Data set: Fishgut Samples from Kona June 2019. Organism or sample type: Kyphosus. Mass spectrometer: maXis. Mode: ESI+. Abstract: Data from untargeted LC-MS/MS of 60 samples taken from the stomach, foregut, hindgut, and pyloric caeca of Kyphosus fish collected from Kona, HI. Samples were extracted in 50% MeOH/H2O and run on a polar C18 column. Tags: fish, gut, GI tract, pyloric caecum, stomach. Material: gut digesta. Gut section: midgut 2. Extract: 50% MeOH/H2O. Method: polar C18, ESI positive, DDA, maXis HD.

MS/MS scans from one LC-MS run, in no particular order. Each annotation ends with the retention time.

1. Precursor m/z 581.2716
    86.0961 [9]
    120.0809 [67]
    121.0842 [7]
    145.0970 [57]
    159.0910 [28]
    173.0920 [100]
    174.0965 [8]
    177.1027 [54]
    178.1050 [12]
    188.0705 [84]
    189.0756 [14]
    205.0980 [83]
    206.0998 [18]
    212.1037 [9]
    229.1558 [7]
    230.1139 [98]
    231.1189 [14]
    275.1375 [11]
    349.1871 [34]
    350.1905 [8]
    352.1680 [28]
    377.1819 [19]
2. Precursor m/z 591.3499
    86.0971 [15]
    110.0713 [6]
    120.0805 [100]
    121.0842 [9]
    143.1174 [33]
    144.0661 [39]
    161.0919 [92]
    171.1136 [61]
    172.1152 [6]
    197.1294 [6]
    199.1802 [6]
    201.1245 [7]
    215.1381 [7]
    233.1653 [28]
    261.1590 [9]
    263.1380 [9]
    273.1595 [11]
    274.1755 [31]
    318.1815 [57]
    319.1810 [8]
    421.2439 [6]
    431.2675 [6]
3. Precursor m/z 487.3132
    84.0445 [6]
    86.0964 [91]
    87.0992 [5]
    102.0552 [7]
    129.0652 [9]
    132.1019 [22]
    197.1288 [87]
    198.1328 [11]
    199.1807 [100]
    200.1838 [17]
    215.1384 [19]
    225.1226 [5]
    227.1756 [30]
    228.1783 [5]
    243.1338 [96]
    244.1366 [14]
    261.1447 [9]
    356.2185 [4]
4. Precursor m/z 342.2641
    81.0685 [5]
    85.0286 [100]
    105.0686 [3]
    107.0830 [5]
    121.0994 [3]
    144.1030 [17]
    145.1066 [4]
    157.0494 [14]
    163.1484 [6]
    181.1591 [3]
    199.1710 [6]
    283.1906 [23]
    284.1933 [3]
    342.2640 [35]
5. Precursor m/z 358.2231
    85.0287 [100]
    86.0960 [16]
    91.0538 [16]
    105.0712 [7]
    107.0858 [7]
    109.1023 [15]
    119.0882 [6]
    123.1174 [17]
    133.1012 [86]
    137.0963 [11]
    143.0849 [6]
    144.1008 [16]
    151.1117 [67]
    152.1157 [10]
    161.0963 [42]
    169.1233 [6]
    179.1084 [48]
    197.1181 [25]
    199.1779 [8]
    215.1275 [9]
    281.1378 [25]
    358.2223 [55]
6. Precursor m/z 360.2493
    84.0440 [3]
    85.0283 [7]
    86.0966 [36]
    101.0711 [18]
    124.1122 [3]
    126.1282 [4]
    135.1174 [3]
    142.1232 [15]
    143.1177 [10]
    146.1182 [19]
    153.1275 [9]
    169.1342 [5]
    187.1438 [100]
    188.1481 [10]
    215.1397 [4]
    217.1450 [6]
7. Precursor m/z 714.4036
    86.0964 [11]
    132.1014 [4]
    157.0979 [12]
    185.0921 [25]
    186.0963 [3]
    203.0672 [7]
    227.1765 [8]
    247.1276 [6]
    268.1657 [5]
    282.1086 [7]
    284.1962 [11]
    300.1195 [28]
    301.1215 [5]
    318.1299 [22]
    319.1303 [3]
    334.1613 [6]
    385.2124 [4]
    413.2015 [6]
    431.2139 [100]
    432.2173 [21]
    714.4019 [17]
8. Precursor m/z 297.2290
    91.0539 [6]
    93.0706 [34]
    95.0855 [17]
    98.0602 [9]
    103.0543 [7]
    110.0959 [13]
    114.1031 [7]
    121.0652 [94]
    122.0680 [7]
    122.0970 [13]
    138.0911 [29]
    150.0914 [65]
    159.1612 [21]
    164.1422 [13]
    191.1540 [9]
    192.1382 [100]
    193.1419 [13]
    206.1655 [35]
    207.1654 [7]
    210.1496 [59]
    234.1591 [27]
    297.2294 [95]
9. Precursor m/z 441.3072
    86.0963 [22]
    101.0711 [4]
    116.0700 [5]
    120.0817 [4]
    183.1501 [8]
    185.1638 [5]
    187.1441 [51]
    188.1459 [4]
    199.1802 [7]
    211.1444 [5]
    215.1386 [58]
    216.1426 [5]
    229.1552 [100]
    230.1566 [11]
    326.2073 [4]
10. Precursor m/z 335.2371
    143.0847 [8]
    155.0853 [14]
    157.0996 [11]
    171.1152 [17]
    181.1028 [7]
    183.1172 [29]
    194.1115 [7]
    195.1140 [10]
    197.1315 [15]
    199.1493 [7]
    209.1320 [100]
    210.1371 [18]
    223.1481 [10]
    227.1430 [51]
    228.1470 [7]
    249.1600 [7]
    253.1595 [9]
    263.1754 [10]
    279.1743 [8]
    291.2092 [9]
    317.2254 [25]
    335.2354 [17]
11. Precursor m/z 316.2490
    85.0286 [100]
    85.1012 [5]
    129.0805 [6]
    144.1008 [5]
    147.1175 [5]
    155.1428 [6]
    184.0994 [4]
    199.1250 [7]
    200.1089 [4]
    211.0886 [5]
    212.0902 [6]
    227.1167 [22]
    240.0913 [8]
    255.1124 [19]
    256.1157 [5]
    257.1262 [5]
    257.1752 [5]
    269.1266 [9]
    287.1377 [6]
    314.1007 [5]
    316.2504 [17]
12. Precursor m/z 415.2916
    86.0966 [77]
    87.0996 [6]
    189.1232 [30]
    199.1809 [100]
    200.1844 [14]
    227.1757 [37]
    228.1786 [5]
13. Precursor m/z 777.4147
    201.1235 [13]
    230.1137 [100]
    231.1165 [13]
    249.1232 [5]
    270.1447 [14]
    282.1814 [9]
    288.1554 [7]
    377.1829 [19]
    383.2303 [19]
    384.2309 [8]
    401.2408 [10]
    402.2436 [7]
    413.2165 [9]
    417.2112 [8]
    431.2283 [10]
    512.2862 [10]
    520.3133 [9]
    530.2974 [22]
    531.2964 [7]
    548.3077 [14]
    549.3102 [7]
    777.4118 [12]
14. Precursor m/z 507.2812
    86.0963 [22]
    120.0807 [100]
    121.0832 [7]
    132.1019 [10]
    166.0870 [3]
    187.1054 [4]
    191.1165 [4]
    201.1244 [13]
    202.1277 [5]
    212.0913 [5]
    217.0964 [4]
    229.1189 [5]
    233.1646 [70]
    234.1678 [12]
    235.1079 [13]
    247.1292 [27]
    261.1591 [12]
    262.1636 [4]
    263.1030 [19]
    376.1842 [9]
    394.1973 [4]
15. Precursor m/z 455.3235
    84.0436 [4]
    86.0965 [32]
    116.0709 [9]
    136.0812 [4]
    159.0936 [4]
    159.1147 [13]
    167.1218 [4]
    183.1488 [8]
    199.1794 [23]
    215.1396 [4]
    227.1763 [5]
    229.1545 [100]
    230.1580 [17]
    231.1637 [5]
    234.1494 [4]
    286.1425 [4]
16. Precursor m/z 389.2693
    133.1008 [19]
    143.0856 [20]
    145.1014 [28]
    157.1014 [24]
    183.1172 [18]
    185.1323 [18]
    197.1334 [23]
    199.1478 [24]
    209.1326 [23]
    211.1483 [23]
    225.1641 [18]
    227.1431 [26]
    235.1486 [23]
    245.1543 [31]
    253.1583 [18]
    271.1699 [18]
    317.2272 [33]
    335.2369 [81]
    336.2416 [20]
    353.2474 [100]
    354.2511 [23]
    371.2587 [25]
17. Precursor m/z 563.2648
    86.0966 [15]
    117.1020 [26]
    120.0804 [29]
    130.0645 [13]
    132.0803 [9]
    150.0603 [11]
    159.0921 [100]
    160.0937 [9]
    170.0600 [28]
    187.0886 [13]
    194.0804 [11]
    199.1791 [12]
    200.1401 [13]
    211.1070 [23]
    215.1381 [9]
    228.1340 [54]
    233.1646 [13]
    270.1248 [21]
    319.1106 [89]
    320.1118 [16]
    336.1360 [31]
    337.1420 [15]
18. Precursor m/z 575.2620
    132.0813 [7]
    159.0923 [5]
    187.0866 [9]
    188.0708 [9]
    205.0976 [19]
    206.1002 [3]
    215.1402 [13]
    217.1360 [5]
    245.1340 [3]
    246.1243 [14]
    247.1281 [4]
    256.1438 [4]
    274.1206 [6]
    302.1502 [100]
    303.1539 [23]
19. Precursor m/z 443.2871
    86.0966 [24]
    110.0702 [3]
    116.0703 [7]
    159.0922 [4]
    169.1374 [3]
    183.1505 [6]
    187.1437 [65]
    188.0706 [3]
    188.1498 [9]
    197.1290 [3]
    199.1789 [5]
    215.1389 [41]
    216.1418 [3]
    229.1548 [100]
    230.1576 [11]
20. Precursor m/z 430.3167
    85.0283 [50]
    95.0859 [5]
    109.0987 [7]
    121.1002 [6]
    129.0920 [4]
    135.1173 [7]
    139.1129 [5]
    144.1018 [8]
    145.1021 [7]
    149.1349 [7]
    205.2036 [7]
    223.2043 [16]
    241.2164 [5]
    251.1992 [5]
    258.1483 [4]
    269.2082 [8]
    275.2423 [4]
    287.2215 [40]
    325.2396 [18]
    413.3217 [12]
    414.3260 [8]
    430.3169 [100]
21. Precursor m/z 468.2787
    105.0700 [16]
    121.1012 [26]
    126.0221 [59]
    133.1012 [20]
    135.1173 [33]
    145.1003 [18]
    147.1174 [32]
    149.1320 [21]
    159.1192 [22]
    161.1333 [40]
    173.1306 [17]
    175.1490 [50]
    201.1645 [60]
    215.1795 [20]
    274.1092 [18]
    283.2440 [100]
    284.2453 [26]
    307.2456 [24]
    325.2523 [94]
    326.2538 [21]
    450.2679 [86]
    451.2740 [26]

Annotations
1 (581.2716): Ion C29H37N6O7+, likely [M+H]+ of C29H36N6O7; structure open. Likely class: Polypeptides. Estimated probability 0.97. It comes off at 4.2 min.
Fragment ions: 86.0961 = C5H12N+; 120.0809 = C8H10N+; 145.0970 = C6H13N2O2+; 159.0910 = C10H11N2+; 173.0920 = C7H13N2O3+; 177.1027 = C10H13N2O+; 188.0705 = C11H10NO2+; 205.0980 = C11H13N2O2+; 212.1037 = C9H14N3O3+; 229.1558 = C11H21N2O3+; 230.1139 = C9H16N3O4+; 349.1871 = C17H25N4O4+; 377.1819 = C18H25N4O5+
Structure candidates for C29H36N6O7 [M+H]+, most likely first: CC(NC(=O)C(N)C(C)O)C(=O)NCC(=O)NC(Cc1ccccc1)C(=O)NC(Cc1c[nH]c2ccccc12)C(=O)O (in silico), p=0.14; none of these, p=0.86
2 (591.3499): Ion C29H47N6O7+, likely [M+H]+ of C29H46N6O7; structure open. Likely class: Polypeptides. Estimated probability 0.98. It comes off at 4.1 min.
Fragment ions: 86.0971 = C5H12N+; 110.0713 = C5H8N3+; 120.0805 = C8H10N+; 143.1174 = C7H15N2O+; 144.0661 = C6H10NO3+; 161.0919 = C6H13N2O3+; 171.1136 = C8H15N2O2+; 197.1294 = C10H17N2O2+; 199.1802 = C11H23N2O+; 201.1245 = C9H17N2O3+; 233.1653 = C14H21N2O+; 273.1595 = C16H21N2O2+; 274.1755 = C12H24N3O4+; 318.1815 = C17H24N3O3+; 319.1810 = C21H23N2O+; 421.2439 = C21H33N4O5+
3 (487.3132): Ion C23H43N4O7+, likely [M+H]+ of C23H42N4O7; structure open. Estimated probability 0.99. It comes off at 4.1 min.
Fragment ions: 84.0445 = C4H6NO+; 86.0964 = C5H12N+; 102.0552 = C4H8NO2+; 129.0652 = C5H9N2O2+; 132.1019 = C6H14NO2+; 197.1288 = C10H17N2O2+; 199.1807 = C11H23N2O+; 215.1384 = C10H19N2O3+; 227.1756 = C12H23N2O2+; 243.1338 = C11H19N2O4+; 261.1447 = C11H21N2O5+
4 (342.2641): CAR 12:1, C19H35NO4, [M+H]+; acylcarnitine by its class-specific fragments. It comes off at 5.2 min.
Fragment ions: 85.0286 = C4H5O2+; 144.1030 = C7H14NO2+; 157.0494 = C7H9O4+; 163.1484 = C12H19+; 283.1906 = C16H27O4+ (C3H9N lost); 342.2640 = C19H36NO4+ precursor
5 (358.2231): Lipid: CAR 11:2;O2 (C18H31NO6, [M+H]+). It comes off at 4.2 min.
Fragment ions: 85.0287 = C4H5O2+; 86.0960 = C5H12N+; 91.0538 = C7H7+; 107.0858 = C8H11+; 109.1023 = C8H13+; 123.1174 = C9H15+; 133.1012 = C10H13+; 137.0963 = C9H13O+; 143.0849 = C11H11+; 151.1117 = C10H15O+; 161.0963 = C11H13O+; 169.1233 = C10H17O2+; 197.1181 = C11H17O3+; 215.1275 = C11H19O4+; 281.1378 = C15H21O5+ (C3H11NO lost); 358.2223 = C18H32NO6+ precursor
6 (360.2493): Ion C17H34N3O5+, likely [M+H]+ of C17H33N3O5; structure open. Likely class: Polypeptides. It comes off at 4.3 min.
Fragment ions: 85.0283 = C4H5O2+; 86.0966 = C5H12N+; 101.0711 = C4H9N2O+; 142.1232 = C8H16NO+; 143.1177 = C7H15N2O+; 146.1182 = C7H16NO2+; 153.1275 = C10H17O+; 169.1342 = C9H17N2O+; 187.1438 = C9H19N2O2+; 215.1397 = C10H19N2O3+
7 (714.4036): Ion C32H56N7O11+, likely [M+H]+ of C32H55N7O11; structure open. It comes off at 4.1 min.
Fragment ions: 86.0964 = C5H12N+; 157.0979 = C7H13N2O2+; 185.0921 = C8H13N2O3+; 227.1765 = C12H23N2O2+; 268.1657 = C13H22N3O3+; 282.1086 = C12H16N3O5+; 284.1962 = C14H26N3O3+; 318.1299 = C12H20N3O7+; 413.2015 = C17H33O11+; 431.2139 = C18H31N4O8+; 714.4019 = C32H56N7O11+ precursor
8 (297.2290): Formula C15H28N4O2 ([M+H]+), rings plus double bonds: 4. No structure assigned. It comes off at 4.0 min.
Fragment ions: 91.0539 = C7H7+; 93.0706 = C7H9+; 95.0855 = C7H11+; 98.0602 = C5H8NO+; 103.0543 = C8H7+; 110.0959 = C7H12N+; 114.1031 = C5H12N3+; 121.0652 = C8H9O+; 122.0970 = C8H12N+; 138.0911 = C8H12NO+; 150.0914 = C9H12NO+; 159.1612 = C7H19N4+; 191.1540 = C12H19N2+; 192.1382 = C12H18NO+; 206.1655 = C12H20N3+ (C3H9NO2 lost); 210.1496 = C12H20NO2+ (C3H9N3 lost); 297.2294 = C15H29N4O2+ precursor
9 (441.3072): Ion C22H41N4O5+, likely [M+H]+ of C22H40N4O5; structure open. Estimated probability 0.96. It comes off at 4.0 min.
Fragment ions: 86.0963 = C5H12N+; 101.0711 = C4H9N2O+; 116.0700 = C5H10NO2+; 183.1501 = C10H19N2O+; 187.1441 = C9H19N2O2+; 199.1802 = C11H23N2O+; 211.1444 = C11H19N2O2+; 215.1386 = C10H19N2O3+; 229.1552 = C11H21N2O3+
10 (335.2371): The ion is C24H31O+. May be an in-source fragment. It comes off at 5.3 min.
Fragment ions: 143.0847 = C11H11+; 155.0853 = C12H11+; 183.1172 = C14H15+; 199.1493 = C15H19+; 209.1320 = C16H17+; 223.1481 = C17H19+; 227.1430 = C16H19O+; 253.1595 = C18H21O+ (C6H10 lost); 279.1743 = C20H23O+ (C4H8 lost); 317.2254 = C24H29+ (H2O lost); 335.2354 = C24H31O+ precursor
11 (316.2490): Fragments are those of a acylcarnitine. Mass fits CAR 10:0, C17H33NO4, as [M+H]+. Branching and the place of the chain on the backbone are not determined. It comes off at 5.0 min.
Fragment ions: 85.0286 = C4H5O2+; 85.1012 = C6H13+; 147.1175 = C11H15+; 155.1428 = C10H19O+; 257.1752 = C14H25O4+ (C3H9N lost); 316.2504 = C17H34NO4+ precursor
12 (415.2916): Ion C20H39N4O5+, likely [M+H]+ of C20H38N4O5; structure open. Likely class: Polypeptides. Estimated probability 0.96. It comes off at 4.0 min.
Fragment ions: 86.0966 = C5H12N+; 189.1232 = C8H17N2O3+; 199.1809 = C11H23N2O+; 227.1757 = C12H23N2O2+
13 (777.4147): Ion C36H57N8O11+, likely [M+H]+ of C36H56N8O11; structure open. Likely class: Carboxylic acids and derivatives. It comes off at 4.0 min.
Fragment ions: 201.1235 = C9H17N2O3+; 230.1137 = C9H16N3O4+; 249.1232 = C13H17N2O3+; 270.1447 = C12H20N3O4+; 282.1814 = C14H24N3O3+; 288.1554 = C12H22N3O5+; 413.2165 = C21H33O8+; 531.2964 = C30H43O8+; 777.4118 = C36H57N8O11+ precursor
14 (507.2812): Ion C25H39N4O7+, likely [M+H]+ of C25H38N4O7; structure open. Likely class: Polypeptides. Estimated probability 0.99. It comes off at 4.3 min.
Fragment ions: 86.0963 = C5H12N+; 120.0807 = C8H10N+; 132.1019 = C6H14NO2+; 201.1244 = C9H17N2O3+; 212.0913 = C10H14NO4+; 229.1189 = C10H17N2O4+; 233.1646 = C14H21N2O+; 235.1079 = C12H15N2O3+; 247.1292 = C10H19N2O5+; 261.1591 = C15H21N2O2+; 263.1030 = C13H15N2O4+
15 (455.3235): Ion C23H43N4O5+, likely [M+H]+ of C23H42N4O5; structure open. Likely class: Polypeptides. Estimated probability 0.97. It comes off at 4.2 min.
Fragment ions: 86.0965 = C5H12N+; 116.0709 = C5H10NO2+; 183.1488 = C10H19N2O+; 227.1763 = C12H23N2O2+; 229.1545 = C11H21N2O3+; 234.1494 = C14H20NO2+
16 (389.2693): The ion is C24H37O4+. It comes off at 5.2 min.
Fragment ions: 133.1008 = C10H13+; 143.0856 = C11H11+; 145.1014 = C11H13+; 157.1014 = C12H13+; 183.1172 = C14H15+; 185.1323 = C14H17+; 197.1334 = C15H17+; 199.1478 = C15H19+; 209.1326 = C16H17+; 211.1483 = C16H19+; 225.1641 = C17H21+; 227.1431 = C16H19O+; 245.1543 = C16H21O2+; 271.1699 = C18H23O2+; 317.2272 = C24H29+ (H8O4 lost); 335.2369 = C24H31O+ (3 H2O lost); 353.2474 = C24H33O2+ (2 H2O lost); 371.2587 = C24H35O3+ (H2O lost)
17 (563.2648): Ion C26H39N6O6S+, likely [M+H]+ of C26H38N6O6S; structure open. Likely class: Polypeptides. It comes off at 4.1 min.
Fragment ions: 86.0966 = C5H12N+; 117.1020 = C5H13N2O+; 120.0804 = C8H10N+; 130.0645 = C9H8N+; 132.0803 = C9H10N+; 159.0921 = C10H11N2+; 200.1401 = C9H18N3O2+; 211.1070 = C10H15N2O3+; 228.1340 = C10H18N3O3+; 233.1646 = C14H21N2O+; 319.1106 = C16H19N2O3S+
Structure candidates for C26H38N6O6S [M+H]+, most likely first: CSCCC(NC(=O)C(Cc1c[nH]c2ccccc12)NC(=O)C(CCC(N)=O)NC(=O)C(N)C(C)C)C(=O)O (in silico), p=0.23; none of these, p=0.77
18 (575.2620): The ion is C30H35N6O6+. Likely class: Polypeptides. Estimated probability 0.98. It comes off at 4.3 min.
Fragment ions: 132.0813 = C9H10N+; 159.0923 = C10H11N2+; 187.0866 = C11H11N2O+; 188.0708 = C11H10NO2+; 205.0976 = C11H13N2O2+; 246.1243 = C13H16N3O2+; 256.1438 = C15H18N3O+; 302.1502 = C16H20N3O3+
19 (443.2871): Ion C21H39N4O6+, likely [M+H]+ of C21H38N4O6; structure open. Estimated probability 0.97. It comes off at 4.0 min.
Fragment ions: 86.0966 = C5H12N+; 116.0703 = C5H10NO2+; 187.1437 = C9H19N2O2+; 215.1389 = C10H19N2O3+; 229.1548 = C11H21N2O3+
20 (430.3167): Level 3: CAR 16:1;O2 | C23H43NO6 | [M+H]+. It comes off at 5.2 min.
Fragment ions: 85.0283 = C4H5O2+; 95.0859 = C7H11+; 129.0920 = C7H13O2+; 135.1173 = C10H15+; 139.1129 = C9H15O+; 144.1018 = C7H14NO2+; 145.1021 = C11H13+; 241.2164 = C15H29O2+; 287.2215 = C16H31O4+; 325.2396 = C22H31NO+•; 430.3169 = C23H44NO6+ precursor
21 (468.2787): C25H43NO6S, [M+H-H2O]+, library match (level 2). SMILES CC(CC(=O)NCCS(=O)(=O)O)C1CCC2C3C(O)CC4CC(O)CCC4(C)C3CCC12C. It comes off at 4.9 min.
Fragment ions: 121.1012 = C9H13+; 126.0221 = C2H8NO3S+; 133.1012 = C10H13+; 135.1173 = C10H15+; 147.1174 = C11H15+; 149.1320 = C11H17+; 161.1333 = C12H17+; 175.1490 = C13H19+; 201.1645 = C15H21+; 215.1795 = C16H23+; 307.2456 = C20H35S+; 325.2523 = C23H33O+; 450.2679 = C25H40NO4S+ (H2O lost)
